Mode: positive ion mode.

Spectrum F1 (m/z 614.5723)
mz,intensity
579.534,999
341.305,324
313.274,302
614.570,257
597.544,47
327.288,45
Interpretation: Assigned ions: 579.534 C37H71O4+, 341.305 C21H41O3+, 313.274 C19H37O3+. diacylglycerol; DG 16:0_18:0; C37H72O5; [M+NH4]+. RT = 503 s

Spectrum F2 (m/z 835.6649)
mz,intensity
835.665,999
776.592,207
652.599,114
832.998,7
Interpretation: Lipid SM 42:2;O2 (C47H93N2O6P, [M+Na]+); chains and positions are not fixed. RT = 474 s

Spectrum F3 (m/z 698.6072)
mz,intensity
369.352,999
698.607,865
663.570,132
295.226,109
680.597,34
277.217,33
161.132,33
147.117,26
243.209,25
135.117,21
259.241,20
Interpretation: Ion C45H80NO4+, likely [M+NH4]+ of C45H76O4; structure open. Likely class: Steroids and steroid derivatives. RT = 511 s

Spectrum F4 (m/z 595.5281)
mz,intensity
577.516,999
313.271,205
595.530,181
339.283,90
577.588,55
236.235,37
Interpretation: Peaks explained: 577.516 C37H69O4+, 313.271 C19H37O3+. Ion C37H71O5+, likely [M+H]+ of C37H70O5; structure open. RT = 483 s

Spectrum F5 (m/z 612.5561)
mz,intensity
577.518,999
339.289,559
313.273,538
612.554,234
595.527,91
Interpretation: Main product ions: 595.527 C37H71O5+, 577.518 C37H69O4+, 339.289 C21H39O3+, 313.273 C19H37O3+. Lipid: DG 16:0_18:1 (C37H70O5, [M+NH4]+). RT = 478 s

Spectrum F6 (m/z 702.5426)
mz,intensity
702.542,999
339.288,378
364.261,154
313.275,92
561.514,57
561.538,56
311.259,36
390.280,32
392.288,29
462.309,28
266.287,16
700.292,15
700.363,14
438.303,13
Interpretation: Fragments: 561.538 C34H74O3P+, 339.288 C21H39O3+, 313.275 C19H37O3+, 311.259 C19H35O3+. Ion C39H77NO7P+, likely [M+H]+ of C39H76NO7P; structure open. Likely class: Glycerophospholipids. RT = 431 s

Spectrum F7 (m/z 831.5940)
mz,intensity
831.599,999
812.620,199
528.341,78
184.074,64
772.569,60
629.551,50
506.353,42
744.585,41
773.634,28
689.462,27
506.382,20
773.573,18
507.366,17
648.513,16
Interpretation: Unknown. RT = 431 s

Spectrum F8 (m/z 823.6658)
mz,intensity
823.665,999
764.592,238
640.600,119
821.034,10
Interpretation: Ion C46H93N2NaO6P+, likely [M+Na]+ of C46H93N2O6P; structure open. RT = 484 s

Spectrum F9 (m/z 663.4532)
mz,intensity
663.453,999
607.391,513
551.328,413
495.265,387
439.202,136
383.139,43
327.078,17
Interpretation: [M+H]+, C42H63O4P, CC(C)(C)c1ccc(OP(=O)(Oc2ccc(C(C)(C)C)cc2C(C)(C)C)Oc2ccc(C(C)(C)C)cc2C(C)(C)C)c(C(C)(C)C)c1, Tris(2,4-di-tert-butylphenyl)phosphate [level 2]. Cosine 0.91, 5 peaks. RT = 458 s

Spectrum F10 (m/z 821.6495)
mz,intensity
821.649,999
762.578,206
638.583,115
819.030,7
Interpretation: Ion C46H91N2NaO6P+, likely [M+Na]+ of C46H91N2O6P; structure open. RT = 460 s

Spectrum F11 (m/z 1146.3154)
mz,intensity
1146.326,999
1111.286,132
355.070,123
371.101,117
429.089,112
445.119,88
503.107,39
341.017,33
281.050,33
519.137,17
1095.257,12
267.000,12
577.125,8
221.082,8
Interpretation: Not annotated. RT = 479 s

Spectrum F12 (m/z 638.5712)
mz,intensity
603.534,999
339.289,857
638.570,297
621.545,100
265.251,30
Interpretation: Fragments: 603.534 C39H71O4+, 339.289 C21H39O3+. [M+NH4]+ of DG 18:1_18:1, C39H72O5 (rule-based lipid annotation). Double-bond positions are not determined. RT = 483 s

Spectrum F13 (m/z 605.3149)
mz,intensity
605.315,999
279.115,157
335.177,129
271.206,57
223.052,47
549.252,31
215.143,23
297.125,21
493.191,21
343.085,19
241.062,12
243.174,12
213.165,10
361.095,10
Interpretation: Bis (2,4-di-tert-butylphenyl) pentaerythritol diphosphite, C33H50O6P2, [M+H]+, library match (level 2). SMILES CC(C)(C)c1ccc(OP2OCC3(CO2)COP(Oc2ccc(C(C)(C)C)cc2C(C)(C)C)OC3)c(C(C)(C)C)c1. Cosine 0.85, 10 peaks. RT = 436 s

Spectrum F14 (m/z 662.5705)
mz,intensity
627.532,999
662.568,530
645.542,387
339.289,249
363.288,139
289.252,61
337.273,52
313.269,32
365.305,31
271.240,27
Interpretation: Level 3: DG 18:1_20:3 | C41H72O5 | [M+NH4]+. Double-bond positions are not determined. RT = 473 s

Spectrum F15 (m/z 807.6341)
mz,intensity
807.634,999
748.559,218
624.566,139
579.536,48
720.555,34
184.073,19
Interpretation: Lipid SM 40:2;O2 (C45H89N2O6P, [M+Na]+); chains and positions are not fixed. RT = 436 s

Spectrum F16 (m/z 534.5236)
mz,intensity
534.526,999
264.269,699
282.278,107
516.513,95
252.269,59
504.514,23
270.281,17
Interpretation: Ion formula C35H68NO2+; adduct and structure open. Likely class: Sphingolipids. RT = 431 s

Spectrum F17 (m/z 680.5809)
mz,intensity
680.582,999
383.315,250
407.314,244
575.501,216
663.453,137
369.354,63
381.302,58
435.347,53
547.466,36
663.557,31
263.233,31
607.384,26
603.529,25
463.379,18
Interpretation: Fragments: 663.557 C41H75O6+, 575.501 C37H67O4+, 435.347 C27H47O4+, 407.314 C25H43O4+, 383.315 C23H43O4+, 381.302 C23H41O4+. Lipid: TG 38:2 (C41H74O6, [M+NH4]+). RT = 511 s

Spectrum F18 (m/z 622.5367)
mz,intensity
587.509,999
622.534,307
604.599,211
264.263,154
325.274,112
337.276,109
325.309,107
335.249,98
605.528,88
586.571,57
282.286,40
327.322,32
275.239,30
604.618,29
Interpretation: Unassigned. RT = 452 s

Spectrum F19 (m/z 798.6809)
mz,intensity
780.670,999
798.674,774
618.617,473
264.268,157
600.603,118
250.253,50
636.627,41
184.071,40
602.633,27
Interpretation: Ion C47H92NO8+, likely [M+H]+ of C47H91NO8; structure open. RT = 489 s

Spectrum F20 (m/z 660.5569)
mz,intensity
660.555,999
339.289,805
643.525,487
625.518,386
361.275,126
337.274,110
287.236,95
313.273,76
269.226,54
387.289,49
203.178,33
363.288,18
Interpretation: Lipid: DG 38:5 (C41H70O5, [M+NH4]+). RT = 455 s

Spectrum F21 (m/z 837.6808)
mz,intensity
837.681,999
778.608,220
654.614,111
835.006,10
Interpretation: Lipid SM 42:1;O2 (C47H95N2O6P, [M+Na]+); chains and positions are not fixed. RT = 498 s

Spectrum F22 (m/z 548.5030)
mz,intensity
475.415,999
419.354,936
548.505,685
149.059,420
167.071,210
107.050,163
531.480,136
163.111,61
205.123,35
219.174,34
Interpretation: Ion formula C35H66NO3+; adduct and structure open. RT = 487 s

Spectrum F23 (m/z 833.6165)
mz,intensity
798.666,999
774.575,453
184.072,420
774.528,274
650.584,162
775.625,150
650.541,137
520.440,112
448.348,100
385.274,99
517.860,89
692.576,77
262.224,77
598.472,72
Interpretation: Unknown. RT = 496 s

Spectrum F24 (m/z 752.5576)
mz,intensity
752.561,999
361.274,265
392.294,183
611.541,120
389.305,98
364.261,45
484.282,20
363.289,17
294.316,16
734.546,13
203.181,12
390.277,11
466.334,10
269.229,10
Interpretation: Lipid PE O-38:5 (C43H78NO7P, [M+H]+); chains and positions are not fixed. RT = 429 s

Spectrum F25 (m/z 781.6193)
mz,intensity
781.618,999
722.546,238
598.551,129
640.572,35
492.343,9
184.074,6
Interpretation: Fragments: 722.546 C40H78NNaO6P+, 640.572 C37H80NNaO3P+. Ion C43H87N2NaO6P+, likely [M+Na]+ of C43H87N2O6P; structure open. RT = 434 s

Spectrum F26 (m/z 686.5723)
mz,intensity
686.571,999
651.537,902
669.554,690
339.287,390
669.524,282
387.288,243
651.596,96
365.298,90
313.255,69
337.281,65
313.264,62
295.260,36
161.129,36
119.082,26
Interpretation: Fragments: 651.537 C43H71O4+, 387.288 C25H39O3+, 339.287 C21H39O3+. Fragments are those of a diacylglycerol. Mass fits DG 18:1_22:5, C43H72O5, as [M+NH4]+. RT = 463 s

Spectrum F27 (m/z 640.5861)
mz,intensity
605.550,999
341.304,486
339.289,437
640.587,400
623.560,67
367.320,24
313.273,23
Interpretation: Fragment formulas: 623.560 C39H75O5+, 605.550 C39H73O4+, 341.304 C21H41O3+, 339.289 C21H39O3+. Head-group and chain ions give diacylglycerol: DG 18:0_18:1, C39H74O5, [M+NH4]+. Double-bond positions are not determined. RT = 506 s

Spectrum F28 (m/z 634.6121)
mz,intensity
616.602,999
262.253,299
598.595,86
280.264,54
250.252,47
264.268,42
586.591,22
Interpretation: Ion C41H80NO3+, likely [M+H]+ of C41H79NO3; structure open. RT = 498 s

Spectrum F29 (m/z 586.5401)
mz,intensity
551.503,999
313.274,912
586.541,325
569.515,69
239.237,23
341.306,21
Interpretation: Head-group and chain ions give diacylglycerol: DG 16:0_16:0, C35H68O5, [M+NH4]+. RT = 473 s

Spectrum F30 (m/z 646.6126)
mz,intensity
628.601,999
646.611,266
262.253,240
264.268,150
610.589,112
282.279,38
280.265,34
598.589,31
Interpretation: Ion C42H80NO3+, likely [M+H]+ of C42H79NO3; structure open. Likely class: Sphingolipids. RT = 488 s

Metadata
Source given for the study: Homo sapiens
Study: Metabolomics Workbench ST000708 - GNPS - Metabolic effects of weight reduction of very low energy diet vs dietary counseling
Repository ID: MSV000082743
